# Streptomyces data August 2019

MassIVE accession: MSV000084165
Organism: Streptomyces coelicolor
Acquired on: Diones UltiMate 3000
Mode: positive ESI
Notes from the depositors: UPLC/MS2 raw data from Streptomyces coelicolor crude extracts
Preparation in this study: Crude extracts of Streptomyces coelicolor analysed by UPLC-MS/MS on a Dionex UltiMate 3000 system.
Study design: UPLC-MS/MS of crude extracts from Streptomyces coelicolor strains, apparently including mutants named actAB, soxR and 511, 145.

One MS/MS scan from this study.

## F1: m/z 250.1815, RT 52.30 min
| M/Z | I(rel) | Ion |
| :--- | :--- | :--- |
| 57.0709 | 291 | C4H9+ (loss of C11H15NO2) |
| 79.0552 | 34 |  |
| 81.0707 | 296 | C6H9+ (loss of C9H15NO2) |
| 96.0450 | 183 | C5H6NO+ (loss of C10H18O) |
| 107.0495 | 49 | C7H7O+ (loss of C8H17NO) |
| 108.0449 | 108 | C6H6NO+ (loss of C9H18O) |
| 109.1017 | 40 |  |
| 124.0760 | 637 | C7H10NO+ (loss of C8H14O) |
| 127.1120 | 130 | C8H15O+ (loss of C7H9NO) |
| 134.0602 | 999 | C8H8NO+ (loss of C7H16O) |
| 135.0445 | 28 |  |
| 148.0759 | 42 | C9H10NO+ (loss of C6H14O) |
| 153.1275 | 71 | C10H17O+ (loss of C5H7NO) |
| 204.1747 | 70 | C14H22N+ (loss of CH2O2) |
| 222.1851 | 60 | C14H24NO+ (loss of CO) |
| 232.1696 | 672 | C15H22NO+ (loss of H2O) |
| 233.1537 | 68 | C15H21O2+ (loss of NH3) |
| 250.1802 | 304 | C15H24NO2+ (precursor) |
ID: Ion C15H24NO2+, likely [M+H]+ of C15H23NO2; structure open. Confidence 0.73.
